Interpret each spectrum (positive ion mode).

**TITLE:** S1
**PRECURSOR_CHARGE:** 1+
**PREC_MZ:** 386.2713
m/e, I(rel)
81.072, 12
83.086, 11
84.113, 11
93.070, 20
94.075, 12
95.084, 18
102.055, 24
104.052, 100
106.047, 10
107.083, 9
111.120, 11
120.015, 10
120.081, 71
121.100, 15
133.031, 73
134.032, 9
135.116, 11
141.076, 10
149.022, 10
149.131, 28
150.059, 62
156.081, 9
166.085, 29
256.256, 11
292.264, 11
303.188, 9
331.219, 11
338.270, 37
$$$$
The ion is C21H40NO3S+. Likely class: Carboxylic acids and derivatives. Estimated probability 0.97. Retention 456 s.
Assigned peaks: 83.086 C6H11+ | 93.070 C7H9+ | 95.084 C7H11+ | 102.055 C4H8NO2+ | 104.052 C4H10NS+ | 120.081 C8H10N+ | 133.031 C5H9O2S+ | 135.116 C10H15+ | 150.059 C5H12NO2S+ | 156.081 C11H10N+ | 166.085 C9H12NO2+ | 292.264 C19H34NO+ (C2H6O2S lost) | 338.270 C20H36NO3+ (CH4S lost)

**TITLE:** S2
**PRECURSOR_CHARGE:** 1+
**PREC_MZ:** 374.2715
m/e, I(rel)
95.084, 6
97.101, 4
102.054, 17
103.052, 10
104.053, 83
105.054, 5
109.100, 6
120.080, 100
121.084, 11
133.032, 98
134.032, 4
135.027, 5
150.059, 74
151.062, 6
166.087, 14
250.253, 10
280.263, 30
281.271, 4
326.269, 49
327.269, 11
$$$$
Ion C20H40NO3S+, likely [M+H]+ of C20H39NO3S; structure open. Estimated probability 0.97. Retention 458 s.
Assigned peaks: 97.101 C7H13+ | 102.054 C4H8NO2+ | 104.053 C4H10NS+ | 109.100 C8H13+ | 120.080 C8H10N+ | 133.032 C5H9O2S+ | 135.027 C8H7S+ | 150.059 C5H12NO2S+ | 250.253 C17H32N+ (C3H8O3S lost) | 280.263 C18H34NO+ (C2H6O2S lost) | 326.269 C19H36NO3+ (CH4S lost)

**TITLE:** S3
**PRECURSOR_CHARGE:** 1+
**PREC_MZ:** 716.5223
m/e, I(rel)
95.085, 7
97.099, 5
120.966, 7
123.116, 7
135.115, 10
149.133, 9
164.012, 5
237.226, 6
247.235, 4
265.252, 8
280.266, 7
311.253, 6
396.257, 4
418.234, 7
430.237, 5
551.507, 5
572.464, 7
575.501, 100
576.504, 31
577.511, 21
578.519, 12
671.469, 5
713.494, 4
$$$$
phosphatidylethanolamine; PE 34:2; C39H74NO8P; [M+H]+. Retention 461 s.
Assigned peaks: 95.085 C7H11+ | 123.116 C9H15+ | 149.133 C11H17+ | 265.252 C18H33O+ | 418.234 C20H37NO6P+ | 430.237 C21H37NO6P+ | 575.501 C37H67O4+ (C2H8NO4P lost)

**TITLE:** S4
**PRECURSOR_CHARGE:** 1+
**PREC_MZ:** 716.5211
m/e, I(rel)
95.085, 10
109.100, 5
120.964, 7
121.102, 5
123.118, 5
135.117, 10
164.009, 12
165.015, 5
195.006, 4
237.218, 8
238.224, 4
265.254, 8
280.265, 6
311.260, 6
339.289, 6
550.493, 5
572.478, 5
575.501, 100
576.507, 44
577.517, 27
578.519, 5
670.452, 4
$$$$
[M+H]+ of PE 34:2, C39H74NO8P (rule-based lipid annotation). Retention 483 s.
Assigned peaks: 95.085 C7H11+ | 109.100 C8H13+ | 121.102 C9H13+ | 135.117 C10H15+ | 195.006 C5H8O6P+ | 339.289 C21H39O3+ | 550.493 C31H69NO4P+ (C8H6O4 lost) | 572.478 C33H67NO4P+ (C6H8O4 lost) | 575.501 C37H67O4+ (C2H8NO4P lost) | 577.517 C37H69O4+ (C2H6NO4P lost)

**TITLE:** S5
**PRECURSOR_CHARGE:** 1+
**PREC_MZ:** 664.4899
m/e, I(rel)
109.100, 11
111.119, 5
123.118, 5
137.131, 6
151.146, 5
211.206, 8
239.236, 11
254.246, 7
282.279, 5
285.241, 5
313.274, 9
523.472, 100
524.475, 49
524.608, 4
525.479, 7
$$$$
PE 30:0, C35H70NO8P, [M+H]+; phosphatidylethanolamine by its class-specific fragments. Retention 492 s.
Assigned peaks: 211.206 C14H27O+ | 239.236 C16H31O+ | 254.246 C16H32NO+ | 282.279 C18H36NO+ | 285.241 C17H33O3+ | 313.274 C19H37O3+ | 523.472 C33H63O4+ (C2H8NO4P lost)

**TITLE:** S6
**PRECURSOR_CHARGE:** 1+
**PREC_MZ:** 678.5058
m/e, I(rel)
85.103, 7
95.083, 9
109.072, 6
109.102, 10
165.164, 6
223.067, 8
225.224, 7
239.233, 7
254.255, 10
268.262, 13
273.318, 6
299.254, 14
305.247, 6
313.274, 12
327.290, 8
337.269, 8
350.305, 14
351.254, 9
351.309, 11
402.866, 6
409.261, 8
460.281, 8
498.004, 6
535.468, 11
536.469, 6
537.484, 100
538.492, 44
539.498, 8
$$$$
[M+H]+ of PE 31:0, C36H72NO8P (rule-based lipid annotation). Retention 493 s.
Assigned peaks: 109.102 C8H13+ | 165.164 C12H21+ | 268.262 C17H34NO+ | 305.247 C20H33O2+ | 313.274 C19H37O3+ | 327.290 C20H39O3+ | 350.305 C22H40NO2+ | 351.254 C21H35O4+ | 536.469 C33H62NO4+ (C3H11O4P lost) | 537.484 C34H65O4+ (C2H8NO4P lost)

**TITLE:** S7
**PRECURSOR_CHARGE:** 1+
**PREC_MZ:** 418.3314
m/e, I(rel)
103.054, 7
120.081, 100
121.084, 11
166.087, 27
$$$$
Neutral formula C26H43NO3 ([M+H]+); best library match Phe-C17:0, SMILES CCCCCCCCCCCCCCCCC(=O)NC(Cc1ccccc1)C(=O)O. Chain isomers are possible. Retention 512 s.
Assigned peaks: 103.054 C8H7+ | 120.081 C8H10N+ | 166.087 C9H12NO2+

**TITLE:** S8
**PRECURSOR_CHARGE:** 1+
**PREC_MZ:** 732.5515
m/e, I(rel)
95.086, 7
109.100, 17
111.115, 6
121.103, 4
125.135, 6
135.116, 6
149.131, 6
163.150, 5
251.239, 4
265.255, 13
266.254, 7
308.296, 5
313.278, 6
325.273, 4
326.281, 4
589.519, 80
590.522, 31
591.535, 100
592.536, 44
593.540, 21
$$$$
PE 35:1, C40H78NO8P, [M+H]+; phosphatidylethanolamine by its class-specific fragments. Sum composition; the individual chains are not resolved. Retention 521 s.
Assigned peaks: 95.086 C7H11+ | 109.100 C8H13+ | 149.131 C11H17+ | 308.296 C20H38NO+ | 325.273 C20H37O3+ | 589.519 C38H69O4+ (C2H10NO4P lost) | 591.535 C38H71O4+ (C2H8NO4P lost)

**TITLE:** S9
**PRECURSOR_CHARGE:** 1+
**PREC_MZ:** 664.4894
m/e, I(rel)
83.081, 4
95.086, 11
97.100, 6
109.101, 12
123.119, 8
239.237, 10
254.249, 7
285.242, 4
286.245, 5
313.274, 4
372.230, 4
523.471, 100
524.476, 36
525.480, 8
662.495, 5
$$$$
Fragments are those of a phosphatidylethanolamine. Mass fits PE 30:0, C35H70NO8P, as [M+H]+. Sum composition; the individual chains are not resolved. Retention 523 s.
Assigned peaks: 95.086 C7H11+ | 109.101 C8H13+ | 239.237 C16H31O+ | 254.249 C16H32NO+ | 285.242 C17H33O3+ | 313.274 C19H37O3+ | 523.471 C33H63O4+ (C2H8NO4P lost)

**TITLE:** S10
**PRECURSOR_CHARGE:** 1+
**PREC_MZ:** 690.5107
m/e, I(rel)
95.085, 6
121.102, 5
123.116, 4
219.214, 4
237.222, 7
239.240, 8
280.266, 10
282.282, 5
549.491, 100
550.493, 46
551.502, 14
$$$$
[M+H]+ of PE 32:1, C37H72NO8P (rule-based lipid annotation). Sum composition; the individual chains are not resolved. Retention 531 s.
Assigned peaks: 95.085 C7H11+ | 121.102 C9H13+ | 123.116 C9H15+ | 237.222 C16H29O+ | 551.502 C35H67O4+ (C2H6NO4P lost)

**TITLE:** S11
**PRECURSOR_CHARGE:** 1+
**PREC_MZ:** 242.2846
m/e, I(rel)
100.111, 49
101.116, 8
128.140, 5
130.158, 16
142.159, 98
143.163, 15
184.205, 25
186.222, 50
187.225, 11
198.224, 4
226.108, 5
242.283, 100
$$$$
[M]+ of C16H36N: Tetrabutylammonium, CCCC[N+](CCCC)(CCCC)CCCC, or an isomer much like it. Likely class: Organonitrogen compounds. Estimated probability 0.94. Retention 841 s.
Assigned peaks: 100.111 C6H14N+ (C10H22 lost) | 130.158 C8H20N+ (C8H16 lost) | 142.159 C9H20N+ (C7H16 lost) | 184.205 C12H26N+ (C4H10 lost) | 186.222 C12H28N+ (C4H8 lost) | 242.283 precursor
Chance of each structure for C16H36N [M]+: Tetrabutylammonium, CCCC[N+](CCCC)(CCCC)CCCC (0.47) | something else (0.53)

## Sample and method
Organisms in the study include: Staphylococcus aureus, Staphylococcus haemolyticus, Acinetobacter pittii, Pantoea conspicua
Mass spectrometer: maXis
Preparation in this study: 50% MeOH extraction of bacterial isolates; C18 reversed-phase UHPLC, Bruker maXis Impact QTOF, positive mode LC-MS/MS, 5 uL injection.
Study design: Bacterial isolates from the International Space Station were extracted with 50% methanol and profiled by C18 LC-MS/MS in positive mode. The study pairs metabolomic data with metagenomes of each isolate. Runs include isolate samples, solvent and resuspension buffer blanks.
Material: bacterial isolate extract
Extract: 50% methanol
Method: C18 reversed phase, positive mode, maXis Impact
Title: Metabolome vs Metagenome Project
Accession: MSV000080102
